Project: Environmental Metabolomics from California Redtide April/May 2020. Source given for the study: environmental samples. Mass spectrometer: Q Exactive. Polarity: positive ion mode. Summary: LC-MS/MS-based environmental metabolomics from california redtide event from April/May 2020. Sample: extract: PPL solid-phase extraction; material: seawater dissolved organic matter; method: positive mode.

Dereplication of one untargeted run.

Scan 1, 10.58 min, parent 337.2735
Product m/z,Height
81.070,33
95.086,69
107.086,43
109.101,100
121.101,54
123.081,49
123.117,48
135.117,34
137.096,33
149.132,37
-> Fragments: 149.132 C11H17+, 123.117 C9H15+, 109.101 C8H13+, 107.086 C8H11+, 95.086 C7H11+, 81.070 C6H9+. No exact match. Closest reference: MG 16:1 ([M+H-H2O]+ 311.2581), shifted by +26.0157 (+C2H2). That gives C21H37O3+. Most simply C2H2 more (two carbons and a double bond), position undetermined. The formula is firmer than the structure.

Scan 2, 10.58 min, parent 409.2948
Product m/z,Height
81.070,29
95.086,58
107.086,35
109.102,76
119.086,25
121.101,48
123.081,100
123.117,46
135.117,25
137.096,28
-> Fragments: 123.117 C9H15+, 119.086 C9H11+, 109.102 C8H13+, 107.086 C8H11+, 95.086 C7H11+, 81.070 C6H9+. The ion is C24H41O5+.

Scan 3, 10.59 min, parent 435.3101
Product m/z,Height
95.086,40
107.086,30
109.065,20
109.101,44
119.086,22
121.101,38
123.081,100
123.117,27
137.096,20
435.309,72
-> Fragments: 109.101 C8H13+, 95.086 C7H11+. Ion formula probably C26H43O5+.

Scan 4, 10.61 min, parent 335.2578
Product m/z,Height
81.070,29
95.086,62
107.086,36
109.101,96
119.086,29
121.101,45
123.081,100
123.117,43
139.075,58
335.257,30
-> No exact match. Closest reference: FA 18:3 ([M+H]+ 279.2319), shifted by +56.0262 (+C3H4O). Likely C21H34O3, observed as [M+H]+. Treat the relationship as a lead only.

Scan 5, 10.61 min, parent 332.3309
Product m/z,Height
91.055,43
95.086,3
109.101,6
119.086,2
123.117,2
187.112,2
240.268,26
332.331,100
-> Peaks explained: 240.268 C16H34N+, 123.117 C9H15+, 119.086 C9H11+, 109.101 C8H13+, 95.086 C7H11+, 91.055 C7H7+. [M]+ of C23H42N: Benzyl-dimethyl-tetradecylammonium, CCCCCCCCCCCCCC[N+](C)(C)Cc1ccccc1, or an isomer much like it.
Structure candidates for C23H42N [M]+, most likely first: Benzyl-dimethyl-tetradecylammonium, CCCCCCCCCCCCCC[N+](C)(C)Cc1ccccc1 (0.95) | not listed (0.05)

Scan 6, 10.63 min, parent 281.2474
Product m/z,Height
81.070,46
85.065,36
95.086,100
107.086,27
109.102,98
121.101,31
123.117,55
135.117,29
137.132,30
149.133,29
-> Fragments: 137.132 C10H17+, 123.117 C9H15+, 109.102 C8H13+, 95.086 C7H11+, 85.065 C5H9O+, 81.070 C6H9+. The ion is C18H33O2+. Class: Fatty Acyls.

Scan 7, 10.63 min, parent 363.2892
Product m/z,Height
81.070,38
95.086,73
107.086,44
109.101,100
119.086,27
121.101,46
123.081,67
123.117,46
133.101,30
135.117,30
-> Fragment formulas: 109.101 C8H13+, 95.086 C7H11+. The ion is C23H39O3+.

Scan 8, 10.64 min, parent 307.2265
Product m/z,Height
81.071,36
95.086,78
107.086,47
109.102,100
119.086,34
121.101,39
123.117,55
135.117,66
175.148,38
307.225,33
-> Peaks explained: 175.148 C13H19+, 123.117 C9H15+, 109.102 C8H13+, 107.086 C8H11+, 95.086 C7H11+, 81.071 C6H9+. The ion is C19H31O3+.

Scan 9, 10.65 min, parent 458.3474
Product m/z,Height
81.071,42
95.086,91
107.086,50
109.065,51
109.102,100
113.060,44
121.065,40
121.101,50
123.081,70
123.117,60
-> Fragment formulas: 123.117 C9H15+, 109.102 C8H13+, 95.086 C7H11+. Ion C25H48NO6+, likely [M+NH4]+ of C25H44O6; structure open.

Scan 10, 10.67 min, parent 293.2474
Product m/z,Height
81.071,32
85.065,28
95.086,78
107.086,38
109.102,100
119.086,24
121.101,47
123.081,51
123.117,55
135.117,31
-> Main product ions: 123.117 C9H15+, 109.102 C8H13+, 107.086 C8H11+, 95.086 C7H11+. Ion C19H33O2+, likely [M+H]+ of C19H32O2; structure open.

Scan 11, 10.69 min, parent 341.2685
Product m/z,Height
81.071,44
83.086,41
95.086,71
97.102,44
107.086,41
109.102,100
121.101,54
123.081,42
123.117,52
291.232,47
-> Peaks explained: 123.117 C9H15+, 109.102 C8H13+, 95.086 C7H11+. The ion is C20H37O4+.

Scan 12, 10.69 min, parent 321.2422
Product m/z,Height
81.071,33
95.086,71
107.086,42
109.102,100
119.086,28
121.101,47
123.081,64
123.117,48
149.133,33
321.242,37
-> The ion is C20H33O3+.

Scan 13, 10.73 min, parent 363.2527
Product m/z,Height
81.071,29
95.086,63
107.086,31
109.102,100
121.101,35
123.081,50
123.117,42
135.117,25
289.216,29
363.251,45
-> Peaks explained: 123.117 C9H15+, 109.102 C8H13+, 107.086 C8H11+, 95.086 C7H11+, 81.071 C6H9+. The ion is C22H35O4+.

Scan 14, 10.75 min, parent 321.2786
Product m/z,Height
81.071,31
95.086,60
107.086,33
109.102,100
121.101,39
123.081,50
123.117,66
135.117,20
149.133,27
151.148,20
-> Fragment formulas: 123.117 C9H15+, 109.102 C8H13+. The ion is C21H37O2+.

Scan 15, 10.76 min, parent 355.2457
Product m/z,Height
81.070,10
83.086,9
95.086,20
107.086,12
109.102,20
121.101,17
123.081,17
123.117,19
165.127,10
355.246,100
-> Ion C18H36NaO5+, likely [M+Na]+ of C18H36O5; structure open. This ion alone may not settle the call.

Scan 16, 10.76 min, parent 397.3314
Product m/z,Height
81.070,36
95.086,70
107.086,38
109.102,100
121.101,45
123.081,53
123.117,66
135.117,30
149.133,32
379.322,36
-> Peaks explained: 379.322 C24H43O3+, 123.117 C9H15+, 109.102 C8H13+, 107.086 C8H11+, 95.086 C7H11+, 81.070 C6H9+. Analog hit: FA 20:2 | [M+H]+ | delta +88.0524 | +C4H8O2. Likely C24H44O4, observed as [M+H]+. The scaffold is a hypothesis.

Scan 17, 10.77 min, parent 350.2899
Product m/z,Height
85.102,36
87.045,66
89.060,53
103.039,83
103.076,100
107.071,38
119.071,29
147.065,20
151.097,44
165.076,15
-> Assigned ions: 151.097 C6H15O4+, 107.071 C4H11O3+, 103.076 C5H11O2+, 103.039 C4H7O3+, 87.045 C4H7O2+, 85.102 C6H13+. Ion C18H40NO5+, likely [M+NH4]+ of C18H36O5; structure open.

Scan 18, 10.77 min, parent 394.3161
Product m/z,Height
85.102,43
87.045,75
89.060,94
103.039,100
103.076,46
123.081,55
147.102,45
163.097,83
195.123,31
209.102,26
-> Peaks explained: 163.097 C7H15O4+, 147.102 C7H15O3+, 103.076 C5H11O2+, 103.039 C4H7O3+, 89.060 C4H9O2+, 87.045 C4H7O2+. Ion C20H44NO6+, likely [M+NH4]+ of C20H40O6; structure open.
Structure candidates for C20H40O6 [M+NH4]+, most likely first: 2-[2-[2-(2-dodecoxyethoxy)ethoxy]ethoxy]acetic acid, CCCCCCCCCCCCOCCOCCOCCOCC(=O)O (0.37) | not listed (0.63)

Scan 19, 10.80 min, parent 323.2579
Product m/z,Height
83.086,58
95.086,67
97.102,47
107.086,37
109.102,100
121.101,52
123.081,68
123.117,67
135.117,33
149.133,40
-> Fragment formulas: 109.102 C8H13+, 95.086 C7H11+. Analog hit: FA 18:2 | [M+H]+ | delta +42.0106 | +C2H2O. That gives C20H34O3 ([M+H]+). The scaffold is a hypothesis.

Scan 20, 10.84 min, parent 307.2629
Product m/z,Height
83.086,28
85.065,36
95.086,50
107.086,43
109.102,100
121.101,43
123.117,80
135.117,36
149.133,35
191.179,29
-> Ion C20H35O2+, likely [M+H]+ of C20H34O2; structure open.

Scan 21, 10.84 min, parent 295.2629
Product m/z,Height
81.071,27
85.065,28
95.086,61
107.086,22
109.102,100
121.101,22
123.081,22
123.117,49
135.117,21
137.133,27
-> Assigned ions: 123.117 C9H15+, 109.102 C8H13+, 95.086 C7H11+, 85.065 C5H9O+. Ion C19H35O2+, likely [M+H]+ of C19H34O2; structure open.

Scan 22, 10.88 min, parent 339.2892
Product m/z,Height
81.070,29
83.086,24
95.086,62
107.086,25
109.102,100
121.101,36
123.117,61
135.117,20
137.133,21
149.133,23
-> The ion is C21H39O3+.

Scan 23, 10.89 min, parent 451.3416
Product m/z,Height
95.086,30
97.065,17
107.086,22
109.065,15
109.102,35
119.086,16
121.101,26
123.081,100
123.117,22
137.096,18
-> Fragments: 123.117 C9H15+, 119.086 C9H11+, 109.102 C8H13+, 107.086 C8H11+, 97.065 C6H9O+, 95.086 C7H11+. The ion is C27H47O5+.

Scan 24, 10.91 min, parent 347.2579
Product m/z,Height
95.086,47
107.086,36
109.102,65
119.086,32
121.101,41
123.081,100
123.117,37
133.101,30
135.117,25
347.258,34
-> Main product ions: 123.117 C9H15+, 119.086 C9H11+, 109.102 C8H13+, 107.086 C8H11+, 95.086 C7H11+. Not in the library, but it fragments like FA 18:4 offset by +70.0419 = +C4H6O. So [M+H]+ of C22H34O3. Treat the relationship as a lead only.

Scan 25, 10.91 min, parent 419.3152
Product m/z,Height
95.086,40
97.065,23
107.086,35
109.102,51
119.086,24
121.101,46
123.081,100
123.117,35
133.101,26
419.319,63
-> Main product ions: 109.102 C8H13+, 107.086 C8H11+, 95.086 C7H11+. The ion is C26H43O4+.

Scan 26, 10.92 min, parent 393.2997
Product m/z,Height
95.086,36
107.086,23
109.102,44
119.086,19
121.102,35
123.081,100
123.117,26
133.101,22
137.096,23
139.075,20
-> Peaks explained: 139.075 C8H11O2+, 123.117 C9H15+, 119.086 C9H11+, 109.102 C8H13+, 107.086 C8H11+, 95.086 C7H11+. The ion is C24H41O4+.

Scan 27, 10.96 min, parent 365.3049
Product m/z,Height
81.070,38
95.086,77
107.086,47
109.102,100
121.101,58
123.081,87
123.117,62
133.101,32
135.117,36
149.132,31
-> Assigned ions: 109.102 C8H13+, 95.086 C7H11+. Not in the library, but it fragments like FA 20:3 offset by +58.0419 = +C3H6O. Formula C23H40O3, [M+H]+. Treat the relationship as a lead only.

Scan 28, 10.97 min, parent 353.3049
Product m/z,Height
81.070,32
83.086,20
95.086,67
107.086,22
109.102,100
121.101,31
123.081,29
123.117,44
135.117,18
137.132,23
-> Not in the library, but it fragments like FA 20:2 offset by +44.0262 = +C2H4O. So [M+H]+ of C22H40O3. The formula is firmer than the structure.

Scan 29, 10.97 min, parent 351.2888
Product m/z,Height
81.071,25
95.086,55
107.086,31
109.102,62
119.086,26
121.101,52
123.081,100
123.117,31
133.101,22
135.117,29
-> Fragments: 123.117 C9H15+, 109.102 C8H13+, 95.086 C7H11+. The ion is C22H39O3+.

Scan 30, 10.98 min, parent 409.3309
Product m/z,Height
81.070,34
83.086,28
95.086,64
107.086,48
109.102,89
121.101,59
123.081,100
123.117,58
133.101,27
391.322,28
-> The ion is C25H45O4+.

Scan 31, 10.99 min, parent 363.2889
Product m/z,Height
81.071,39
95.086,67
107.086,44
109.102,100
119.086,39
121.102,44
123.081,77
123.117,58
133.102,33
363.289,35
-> Main product ions: 109.102 C8H13+, 95.086 C7H11+. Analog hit: FA 20:2;O | [M+H-H2O]+ | delta +56.0262 | +C3H4O. That gives C23H39O3+. The scaffold is a hypothesis.

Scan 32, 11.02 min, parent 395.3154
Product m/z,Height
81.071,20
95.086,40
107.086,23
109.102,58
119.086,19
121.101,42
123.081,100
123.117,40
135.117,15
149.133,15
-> Main product ions: 123.117 C9H15+, 119.086 C9H11+, 109.102 C8H13+, 107.086 C8H11+, 95.086 C7H11+, 81.071 C6H9+. The ion is C24H43O4+.

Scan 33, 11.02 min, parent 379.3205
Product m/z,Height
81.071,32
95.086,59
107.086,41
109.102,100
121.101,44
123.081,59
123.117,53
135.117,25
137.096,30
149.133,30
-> Assigned ions: 109.102 C8H13+, 95.086 C7H11+. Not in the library, but it fragments like FA 20:2 offset by +70.0419 = +C4H6O. Ion C24H43O3+, neutral C24H42O3. The scaffold is a hypothesis.

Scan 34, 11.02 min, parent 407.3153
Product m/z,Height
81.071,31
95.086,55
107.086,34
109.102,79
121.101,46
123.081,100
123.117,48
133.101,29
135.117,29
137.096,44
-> Main product ions: 109.102 C8H13+, 95.086 C7H11+. The ion is C25H43O4+.

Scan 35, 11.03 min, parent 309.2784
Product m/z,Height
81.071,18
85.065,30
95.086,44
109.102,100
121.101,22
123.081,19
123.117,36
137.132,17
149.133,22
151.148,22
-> Main product ions: 123.117 C9H15+, 109.102 C8H13+, 95.086 C7H11+. Ion C20H37O2+, likely [M+H]+ of C20H36O2; structure open.

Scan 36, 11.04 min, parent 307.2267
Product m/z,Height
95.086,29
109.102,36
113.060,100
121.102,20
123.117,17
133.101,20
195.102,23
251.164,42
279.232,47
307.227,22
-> Peaks explained: 279.232 C18H31O2+, 113.060 C6H9O2+. The ion is C19H31O3+.

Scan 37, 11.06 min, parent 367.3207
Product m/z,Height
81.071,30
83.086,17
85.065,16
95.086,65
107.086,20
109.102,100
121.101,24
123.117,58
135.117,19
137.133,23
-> Fragments: 109.102 C8H13+, 95.086 C7H11+. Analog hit: FA 20:2 | [M+H]+ | delta +58.0419 | +C3H6O. Ion C23H43O3+, neutral C23H42O3. The link is tentative.

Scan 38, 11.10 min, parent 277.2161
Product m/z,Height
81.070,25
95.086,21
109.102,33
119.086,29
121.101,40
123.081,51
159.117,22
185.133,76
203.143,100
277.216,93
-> Fragments: 203.143 C14H19O+, 119.086 C9H11+, 109.102 C8H13+. The ion is C18H29O2+.
